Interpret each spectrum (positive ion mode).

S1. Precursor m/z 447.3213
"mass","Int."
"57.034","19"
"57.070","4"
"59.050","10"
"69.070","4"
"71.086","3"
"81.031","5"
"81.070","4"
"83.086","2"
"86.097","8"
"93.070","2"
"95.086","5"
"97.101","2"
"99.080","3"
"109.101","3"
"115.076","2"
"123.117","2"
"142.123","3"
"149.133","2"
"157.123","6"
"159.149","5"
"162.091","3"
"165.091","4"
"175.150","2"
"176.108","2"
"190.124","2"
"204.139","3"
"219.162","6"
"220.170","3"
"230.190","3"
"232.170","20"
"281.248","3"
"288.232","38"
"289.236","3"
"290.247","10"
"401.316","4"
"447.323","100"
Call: Best ion formula, uncertain: C26H43N2O4+. Estimated probability 0.80. It comes off at 7.5 min.
Peak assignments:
57.034 C3H5O+
57.070 C4H9+
59.050 C3H7O+
69.070 C5H9+
71.086 C5H11+
81.070 C6H9+
83.086 C6H11+
86.097 C5H12N+
93.070 C7H9+
95.086 C7H11+
97.101 C7H13+
99.080 C6H11O+
109.101 C8H13+
115.076 C6H11O2+
123.117 C9H15+
142.123 C8H16NO+
149.133 C11H17+
157.123 C9H17O2+
159.149 C8H19N2O+
162.091 C10H12NO+
165.091 C10H13O2+
176.108 C11H14NO+
204.139 C13H18NO+
219.162 C14H21NO+•
220.170 C14H22NO+
230.190 C16H24N+
232.170 C15H22NO+
281.248 C18H33O2+
288.232 C19H30NO+
290.247 C19H32NO+
401.316 C25H41N2O2+ (loss of CH2O2)
447.323 precursor

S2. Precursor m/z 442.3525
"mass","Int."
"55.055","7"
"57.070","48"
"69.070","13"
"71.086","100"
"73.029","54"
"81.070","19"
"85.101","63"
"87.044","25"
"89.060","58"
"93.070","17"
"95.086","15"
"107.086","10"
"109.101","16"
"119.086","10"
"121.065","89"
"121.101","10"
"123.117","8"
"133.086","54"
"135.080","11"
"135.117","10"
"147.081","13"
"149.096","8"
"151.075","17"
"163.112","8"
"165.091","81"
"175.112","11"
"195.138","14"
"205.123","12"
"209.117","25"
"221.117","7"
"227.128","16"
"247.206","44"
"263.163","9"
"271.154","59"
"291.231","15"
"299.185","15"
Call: Ion C25H48NO5+, likely [M+NH4]+ of C25H44O5; structure open. Estimated probability 0.96. It comes off at 7.4 min.
Peak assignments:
55.055 C4H7+
57.070 C4H9+
69.070 C5H9+
71.086 C5H11+
73.029 C3H5O2+
81.070 C6H9+
85.101 C6H13+
87.044 C4H7O2+
93.070 C7H9+
95.086 C7H11+
107.086 C8H11+
109.101 C8H13+
119.086 C9H11+
121.065 C8H9O+
121.101 C9H13+
123.117 C9H15+
135.080 C9H11O+
135.117 C10H15+
147.081 C10H11O+
149.096 C10H13O+
151.075 C9H11O2+
163.112 C11H15O+
165.091 C10H13O2+
175.112 C12H15O+
195.138 C12H19O2+
205.123 C13H17O2+
209.117 C12H17O3+
221.117 C13H17O3+
227.128 C12H19O4+
271.154 C14H23O5+
299.185 C16H27O5+

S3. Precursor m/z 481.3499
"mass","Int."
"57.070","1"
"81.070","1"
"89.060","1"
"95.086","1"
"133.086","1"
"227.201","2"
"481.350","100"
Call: Ion C26H50NaO6+, likely [M+Na]+ of C26H50O6; structure open. Likely class: Fatty Acyls. This ion alone may not settle the call. Estimated probability 0.91. It comes off at 8.2 min.
Peak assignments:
57.070 C4H9+
81.070 C6H9+
95.086 C7H11+
227.201 C14H27O2+
481.350 precursor

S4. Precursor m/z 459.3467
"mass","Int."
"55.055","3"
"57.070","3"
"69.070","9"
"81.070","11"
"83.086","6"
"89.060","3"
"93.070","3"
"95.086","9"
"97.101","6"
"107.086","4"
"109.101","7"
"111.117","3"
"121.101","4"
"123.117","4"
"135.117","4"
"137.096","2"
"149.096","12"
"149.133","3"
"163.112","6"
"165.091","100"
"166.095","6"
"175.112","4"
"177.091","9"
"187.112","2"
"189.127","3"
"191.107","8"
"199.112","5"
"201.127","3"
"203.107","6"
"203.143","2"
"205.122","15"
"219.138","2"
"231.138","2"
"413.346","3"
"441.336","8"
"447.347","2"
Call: The ion is C29H47O4+. Likely class: Prenol lipids. Estimated probability 1.00. It comes off at 7.7 min.
Peak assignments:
69.070 C5H9+
81.070 C6H9+
83.086 C6H11+
95.086 C7H11+
97.101 C7H13+
109.101 C8H13+
123.117 C9H15+
149.096 C10H13O+
163.112 C11H15O+
165.091 C10H13O2+
175.112 C12H15O+
177.091 C11H13O2+
191.107 C12H15O2+
199.112 C14H15O+
203.107 C13H15O2+
205.122 C13H17O2+
441.336 C29H45O3+ (loss of H2O)

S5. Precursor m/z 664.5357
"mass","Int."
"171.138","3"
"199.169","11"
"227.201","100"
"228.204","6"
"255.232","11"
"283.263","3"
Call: Ion C36H74NO9+, likely [M+NH4]+ of C36H70O9; structure open. Estimated probability 0.93. It comes off at 9.4 min.
Chance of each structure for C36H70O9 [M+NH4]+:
CCCCCCCCCCCC(=O)OCCOCCOCCOCCOCCOCCOC(=O)CCCCCCCCCCC, p=0.30
none of these, p=0.70
Peak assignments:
199.169 C12H23O2+
227.201 C14H27O2+
255.232 C16H31O2+

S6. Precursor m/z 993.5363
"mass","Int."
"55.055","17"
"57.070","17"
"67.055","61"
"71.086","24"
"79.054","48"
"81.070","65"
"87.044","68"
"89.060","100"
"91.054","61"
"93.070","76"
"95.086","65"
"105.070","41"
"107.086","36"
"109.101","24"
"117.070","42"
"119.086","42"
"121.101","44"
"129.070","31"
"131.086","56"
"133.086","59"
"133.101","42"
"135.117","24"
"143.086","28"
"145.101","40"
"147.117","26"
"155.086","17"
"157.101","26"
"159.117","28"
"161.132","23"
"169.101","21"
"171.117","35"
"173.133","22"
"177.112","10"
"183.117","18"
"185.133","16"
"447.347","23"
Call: Ion C52H81O18+; neutral C52H80O18, RDBE 13; structure open. It comes off at 8.1 min.
Peak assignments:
55.055 C4H7+
57.070 C4H9+
67.055 C5H7+
71.086 C5H11+
79.054 C6H7+
81.070 C6H9+
87.044 C4H7O2+
89.060 C4H9O2+
91.054 C7H7+
93.070 C7H9+
95.086 C7H11+
105.070 C8H9+
107.086 C8H11+
109.101 C8H13+
117.070 C9H9+
119.086 C9H11+
121.101 C9H13+
129.070 C10H9+
131.086 C10H11+
135.117 C10H15+
143.086 C11H11+
145.101 C11H13+
147.117 C11H15+
155.086 C12H11+
157.101 C12H13+
159.117 C12H15+
161.132 C12H17+
169.101 C13H13+
171.117 C13H15+
173.133 C13H17+
177.112 C8H17O4+
183.117 C14H15+
185.133 C14H17+
447.347 C28H47O4+

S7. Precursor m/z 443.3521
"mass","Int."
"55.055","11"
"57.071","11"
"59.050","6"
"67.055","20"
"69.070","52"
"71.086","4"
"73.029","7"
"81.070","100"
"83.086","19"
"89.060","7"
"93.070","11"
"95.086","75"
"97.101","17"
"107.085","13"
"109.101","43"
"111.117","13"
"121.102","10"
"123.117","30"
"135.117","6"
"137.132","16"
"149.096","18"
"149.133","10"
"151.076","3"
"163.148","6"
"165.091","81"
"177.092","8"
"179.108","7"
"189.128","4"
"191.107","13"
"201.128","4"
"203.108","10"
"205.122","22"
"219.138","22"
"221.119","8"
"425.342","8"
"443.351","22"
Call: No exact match. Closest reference: FA 22:1 ([M+H]+ 339.3258), shifted by +104.0262 (+C7H4O). So [M+H]+ of C29H46O3. The link is tentative. It comes off at 8.2 min.
Peak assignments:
55.055 C4H7+
57.071 C4H9+
67.055 C5H7+
69.070 C5H9+
71.086 C5H11+
81.070 C6H9+
83.086 C6H11+
93.070 C7H9+
95.086 C7H11+
97.101 C7H13+
107.085 C8H11+
109.101 C8H13+
111.117 C8H15+
121.102 C9H13+
123.117 C9H15+
135.117 C10H15+
137.132 C10H17+
149.133 C11H17+
163.148 C12H19+
189.128 C13H17O+
201.128 C14H17O+
425.342 C29H45O2+ (loss of H2O)
443.351 precursor

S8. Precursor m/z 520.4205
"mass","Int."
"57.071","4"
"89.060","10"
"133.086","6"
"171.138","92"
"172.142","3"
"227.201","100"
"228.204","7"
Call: The ion is C28H58NO7+. Estimated probability 1.00. It comes off at 8.8 min.
Peak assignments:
57.071 C4H9+
171.138 C10H19O2+
227.201 C14H27O2+

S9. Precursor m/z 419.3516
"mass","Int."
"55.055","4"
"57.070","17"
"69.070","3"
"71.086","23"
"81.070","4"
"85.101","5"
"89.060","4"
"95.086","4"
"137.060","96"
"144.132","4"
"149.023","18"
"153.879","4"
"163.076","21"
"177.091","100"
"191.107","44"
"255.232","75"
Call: The ion is C27H47O3+. Likely class: Prenol lipids. Estimated probability 1.00. It comes off at 8.2 min.
Peak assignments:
57.070 C4H9+
71.086 C5H11+
85.101 C6H13+
95.086 C7H11+
137.060 C8H9O2+
163.076 C10H11O2+
177.091 C11H13O2+
191.107 C12H15O2+
255.232 C16H31O2+

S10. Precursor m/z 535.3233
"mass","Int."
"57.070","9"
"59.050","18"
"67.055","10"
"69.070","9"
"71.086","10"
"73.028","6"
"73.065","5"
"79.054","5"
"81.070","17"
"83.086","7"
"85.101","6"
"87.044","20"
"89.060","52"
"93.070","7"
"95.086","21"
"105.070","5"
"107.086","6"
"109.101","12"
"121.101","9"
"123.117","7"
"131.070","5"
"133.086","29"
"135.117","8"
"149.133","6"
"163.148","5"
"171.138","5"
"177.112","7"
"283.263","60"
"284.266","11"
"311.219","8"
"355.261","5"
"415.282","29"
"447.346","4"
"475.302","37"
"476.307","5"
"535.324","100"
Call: Ion C28H48NaO8+, likely [M+Na]+ of C28H48O8; structure open. Estimated probability 0.94. It comes off at 7.8 min.
Peak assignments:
57.070 C4H9+
59.050 C3H7O+
67.055 C5H7+
69.070 C5H9+
71.086 C5H11+
73.028 C3H5O2+
73.065 C4H9O+
79.054 C6H7+
81.070 C6H9+
83.086 C6H11+
85.101 C6H13+
87.044 C4H7O2+
93.070 C7H9+
95.086 C7H11+
105.070 C8H9+
107.086 C8H11+
109.101 C8H13+
121.101 C9H13+
123.117 C9H15+
131.070 C6H11O3+
135.117 C10H15+
149.133 C11H17+
163.148 C12H19+
171.138 C10H19O2+
283.263 C18H35O2+
311.219 C16H32NaO4+
355.261 C22H36NaO2+
415.282 C24H40NaO4+
475.302 C26H44NaO6+ (loss of C2H4O2)
535.324 precursor

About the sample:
Organism: Homo sapiens
MS platform: Q Exactive
Study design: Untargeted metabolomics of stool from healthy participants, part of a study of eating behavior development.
Material: stool
Extract: ethanol-water (9:1)
Method: C18 RP-UHPLC, Q Exactive, positive mode
Clinical group: healthy
Project: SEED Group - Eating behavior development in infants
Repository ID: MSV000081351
